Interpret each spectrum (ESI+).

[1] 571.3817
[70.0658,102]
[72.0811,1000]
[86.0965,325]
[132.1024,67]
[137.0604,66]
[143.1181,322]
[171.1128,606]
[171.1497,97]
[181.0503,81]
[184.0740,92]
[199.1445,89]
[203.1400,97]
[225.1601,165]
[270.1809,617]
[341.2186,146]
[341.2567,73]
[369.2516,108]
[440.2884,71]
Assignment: Ion C27H51N6O7+, likely [M+H]+ of C27H50N6O7; structure open. Class: Polypeptides. (p = 0.97). It comes off at 2.5 min.
Annotated peaks: m/z 70.0658 C4H8N+; m/z 72.0811 C4H10N+; m/z 86.0965 C5H12N+; m/z 132.1024 C6H14NO2+; m/z 137.0604 C8H9O2+; m/z 143.1181 C7H15N2O+; m/z 171.1128 C8H15N2O2+; m/z 171.1497 C9H19N2O+; m/z 199.1445 C10H19N2O2+; m/z 203.1400 C9H19N2O3+; m/z 225.1601 C12H21N2O2+; m/z 270.1809 C13H24N3O3+; m/z 341.2186 C16H29N4O4+

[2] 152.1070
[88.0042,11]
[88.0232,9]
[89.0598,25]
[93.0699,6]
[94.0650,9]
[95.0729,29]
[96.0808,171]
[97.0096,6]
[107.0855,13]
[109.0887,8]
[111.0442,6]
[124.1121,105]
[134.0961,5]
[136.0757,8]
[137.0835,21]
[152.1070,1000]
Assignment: Ion C9H14NO+, likely [M+H]+ of C9H13NO; structure open. (p = 0.85). It comes off at 3.0 min.
Annotated peaks: m/z 94.0650 C6H8N+ loss of C3H6O; m/z 96.0808 C6H10N+ loss of C3H4O; m/z 107.0855 C8H11+ loss of CH3NO; m/z 124.1121 C8H14N+ loss of CO; m/z 136.0757 C8H10NO+ loss of CH4; m/z 137.0835 C8H11NO+•; m/z 152.1070 C9H14NO+ (precursor)

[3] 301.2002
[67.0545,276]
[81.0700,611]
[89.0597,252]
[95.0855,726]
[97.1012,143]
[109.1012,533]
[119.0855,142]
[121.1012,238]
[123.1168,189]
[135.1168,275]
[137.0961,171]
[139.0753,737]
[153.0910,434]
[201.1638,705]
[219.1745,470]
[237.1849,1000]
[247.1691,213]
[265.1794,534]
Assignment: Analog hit: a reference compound | O=C(O)CCCCCCCCCCC(=O)CCCCC(=O)O | [M+H]+ | delta -14.0157 | -CH2. That gives C16H28O5 ([M+H]+). The link is tentative. It comes off at 3.2 min.
Annotated peaks: m/z 67.0545 C5H7+; m/z 81.0700 C6H9+; m/z 95.0855 C7H11+; m/z 97.1012 C7H13+; m/z 109.1012 C8H13+; m/z 119.0855 C9H11+; m/z 121.1012 C9H13+; m/z 123.1168 C9H15+; m/z 135.1168 C10H15+; m/z 137.0961 C9H13O+; m/z 201.1638 C15H21+; m/z 219.1745 C15H23O+ loss of CH6O4; m/z 237.1849 C15H25O2+ loss of CH2O2 + H2O; m/z 247.1691 C16H23O2+ loss of 3 H2O; m/z 265.1794 C16H25O3+ loss of 2 H2O

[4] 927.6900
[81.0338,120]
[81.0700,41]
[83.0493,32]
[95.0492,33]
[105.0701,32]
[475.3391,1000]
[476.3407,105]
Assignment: Ion C54H96NaO10+, likely [2M+Na]+ of C27H48O5; structure open. Class: Steroids and steroid derivatives. Another ion of the same compound would help confirm this. (p = 0.92). It comes off at 3.3 min.
Annotated peaks: m/z 81.0338 C5H5O+; m/z 81.0700 C6H9+; m/z 475.3391 C27H48NaO5+

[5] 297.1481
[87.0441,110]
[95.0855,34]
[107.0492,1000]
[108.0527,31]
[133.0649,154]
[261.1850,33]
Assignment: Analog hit: 1,7-bis(4-hydroxyphenyl)heptan-3-one | O=C(CCCCc1ccc(O)cc1)CCc1ccc(O)cc1 | [M+H]+ | delta -2.0157 | -H2. Likely C19H20O3, observed as [M+H]+. Suggests two fewer hydrogens (one more ring or double bond). Treat the relationship as a lead only. It comes off at 3.3 min.
Annotated peaks: m/z 87.0441 C4H7O2+; m/z 95.0855 C7H11+; m/z 107.0492 C7H7O+; m/z 133.0649 C9H9O+

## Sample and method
Source given for the study: environmental samples
Mass spectrometer: Q Exactive
Preparation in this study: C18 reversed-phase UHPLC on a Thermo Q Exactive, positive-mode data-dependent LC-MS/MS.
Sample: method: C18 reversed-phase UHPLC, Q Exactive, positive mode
Project: EMP 500 Metabolomics
